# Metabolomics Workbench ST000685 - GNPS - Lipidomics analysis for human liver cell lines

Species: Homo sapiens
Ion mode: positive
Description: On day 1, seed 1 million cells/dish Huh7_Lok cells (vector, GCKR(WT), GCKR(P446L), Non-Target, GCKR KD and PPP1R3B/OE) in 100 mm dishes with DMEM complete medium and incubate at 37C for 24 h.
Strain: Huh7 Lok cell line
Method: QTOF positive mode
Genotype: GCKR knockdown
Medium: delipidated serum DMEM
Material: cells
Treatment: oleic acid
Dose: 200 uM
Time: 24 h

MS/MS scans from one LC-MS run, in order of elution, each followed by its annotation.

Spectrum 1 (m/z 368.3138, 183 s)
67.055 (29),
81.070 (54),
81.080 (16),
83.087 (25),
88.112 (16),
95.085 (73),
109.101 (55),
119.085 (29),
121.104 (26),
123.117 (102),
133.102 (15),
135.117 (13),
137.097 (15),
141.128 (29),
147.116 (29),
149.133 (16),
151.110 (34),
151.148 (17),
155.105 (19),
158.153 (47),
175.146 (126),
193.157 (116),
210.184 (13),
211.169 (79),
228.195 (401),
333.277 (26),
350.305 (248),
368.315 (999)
The ion is C22H42NO3+.
Annotated peaks: 67.055 = C5H7+; 81.070 = C6H9+; 88.112 = C5H14N+; 95.085 = C7H11+; 109.101 = C8H13+; 119.085 = C9H11+; 123.117 = C9H15+; 141.128 = C9H17O+; 147.116 = C11H15+; 149.133 = C11H17+; 151.148 = C11H19+; 155.105 = C9H15O2+; 158.153 = C9H20NO+; 211.169 = C13H23O2+; 228.195 = C13H26NO2+; 333.277 = C22H37O2+ (H2O + NH3 lost); 350.305 = C22H40NO2+ (H2O lost); 368.315 = precursor

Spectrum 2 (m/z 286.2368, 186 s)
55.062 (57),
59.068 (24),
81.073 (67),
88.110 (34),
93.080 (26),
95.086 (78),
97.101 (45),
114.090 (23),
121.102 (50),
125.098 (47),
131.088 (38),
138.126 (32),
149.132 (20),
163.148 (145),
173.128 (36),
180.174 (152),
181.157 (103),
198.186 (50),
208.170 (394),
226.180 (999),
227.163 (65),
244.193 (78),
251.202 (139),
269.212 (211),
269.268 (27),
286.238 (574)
Likely formula C16H31NO3 ([M+H]+, ion C16H32NO3+).
Annotated peaks: 95.086 = C7H11+; 97.101 = C7H13+; 121.102 = C9H13+; 180.174 = C12H22N+; 181.157 = C12H21O+; 198.186 = C12H24NO+ (C4H8O2 lost); 208.170 = C13H22NO+ (C3H10O2 lost); 226.180 = C13H24NO2+ (C3H8O lost); 227.163 = C13H23O3+ (C3H9N lost); 251.202 = C16H27O2+ (H2O + NH3 lost); 269.212 = C16H29O3+ (NH3 lost); 286.238 = precursor

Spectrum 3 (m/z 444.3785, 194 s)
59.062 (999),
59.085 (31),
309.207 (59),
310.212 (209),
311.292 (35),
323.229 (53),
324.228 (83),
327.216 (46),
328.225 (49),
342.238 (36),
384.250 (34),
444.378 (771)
No annotation.

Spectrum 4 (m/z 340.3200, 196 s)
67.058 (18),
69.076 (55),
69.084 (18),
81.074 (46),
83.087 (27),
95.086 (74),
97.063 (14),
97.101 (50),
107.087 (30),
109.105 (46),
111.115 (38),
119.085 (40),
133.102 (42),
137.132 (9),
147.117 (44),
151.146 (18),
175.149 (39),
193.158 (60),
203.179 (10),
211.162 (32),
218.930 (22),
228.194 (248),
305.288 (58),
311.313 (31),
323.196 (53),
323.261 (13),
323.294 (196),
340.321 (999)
The ion is C21H42NO2+.
Annotated peaks: 83.087 = C6H11+; 95.086 = C7H11+; 97.063 = C6H9O+; 97.101 = C7H13+; 119.085 = C9H11+; 133.102 = C10H13+; 147.117 = C11H15+; 175.149 = C13H19+; 228.194 = C13H26NO2+; 323.294 = C21H39O2+ (NH3 lost); 340.321 = precursor

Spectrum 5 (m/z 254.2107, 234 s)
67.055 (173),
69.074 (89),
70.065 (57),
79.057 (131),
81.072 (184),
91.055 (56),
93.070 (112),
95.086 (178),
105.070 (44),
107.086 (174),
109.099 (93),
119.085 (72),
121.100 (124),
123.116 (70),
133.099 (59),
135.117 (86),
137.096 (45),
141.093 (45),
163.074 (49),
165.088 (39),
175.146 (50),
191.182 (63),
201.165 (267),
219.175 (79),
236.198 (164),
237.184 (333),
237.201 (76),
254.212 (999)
The ion is C15H28NO2+.
Annotated peaks: 67.055 = C5H7+; 70.065 = C4H8N+; 91.055 = C7H7+; 93.070 = C7H9+; 95.086 = C7H11+; 105.070 = C8H9+; 107.086 = C8H11+; 119.085 = C9H11+; 121.100 = C9H13+; 123.116 = C9H15+; 135.117 = C10H15+; 137.096 = C9H13O+; 201.165 = C15H21+ (2 H2O + NH3 lost); 219.175 = C15H23O+ (H2O + NH3 lost); 237.184 = C15H25O2+ (NH3 lost); 254.212 = precursor

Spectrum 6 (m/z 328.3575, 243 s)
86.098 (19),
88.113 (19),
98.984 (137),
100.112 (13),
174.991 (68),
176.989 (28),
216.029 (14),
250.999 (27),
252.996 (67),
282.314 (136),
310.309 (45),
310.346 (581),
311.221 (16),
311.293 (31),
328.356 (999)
Likely formula C21H45NO ([M+H]+, ion C21H46NO+).
Annotated peaks: 282.314 = C19H40N+ (C2H6O lost); 310.346 = C21H44N+ (H2O lost); 328.356 = precursor

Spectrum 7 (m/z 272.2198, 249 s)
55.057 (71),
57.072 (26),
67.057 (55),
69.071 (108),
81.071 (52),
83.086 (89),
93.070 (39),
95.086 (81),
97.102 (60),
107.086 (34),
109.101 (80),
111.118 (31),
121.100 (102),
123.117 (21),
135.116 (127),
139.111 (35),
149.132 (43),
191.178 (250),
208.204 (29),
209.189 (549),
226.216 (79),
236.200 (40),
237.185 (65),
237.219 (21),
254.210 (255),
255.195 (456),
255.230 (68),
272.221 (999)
Best formula C15H29NO3 as [M+H]+; not identified further.
Annotated peaks: 81.071 = C6H9+; 83.086 = C6H11+; 93.070 = C7H9+; 95.086 = C7H11+; 97.102 = C7H13+; 107.086 = C8H11+; 109.101 = C8H13+; 111.118 = C8H15+; 121.100 = C9H13+; 135.116 = C10H15+; 139.111 = C9H15O+; 149.132 = C11H17+; 191.178 = C14H23+ (CH7NO3 lost); 208.204 = C14H26N+ (CH2O2 + H2O lost); 209.189 = C14H25O+ (CH5NO2 lost); 226.216 = C14H28NO+ (CH2O2 lost); 236.200 = C15H26NO+ (2 H2O lost); 237.185 = C15H25O2+ (H2O + NH3 lost); 254.210 = C15H28NO2+ (H2O lost); 255.195 = C15H27O3+ (NH3 lost); 272.221 = precursor

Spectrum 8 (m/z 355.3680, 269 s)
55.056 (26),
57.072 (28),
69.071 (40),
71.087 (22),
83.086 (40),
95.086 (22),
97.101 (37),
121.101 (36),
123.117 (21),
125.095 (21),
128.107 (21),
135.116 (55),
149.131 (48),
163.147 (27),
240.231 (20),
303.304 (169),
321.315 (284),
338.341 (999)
Best ion formula, uncertain: C22H47N2O+.
Annotated peaks: 135.116 = C10H15+; 149.131 = C11H17+; 338.341 = C22H44NO+ (NH3 lost)
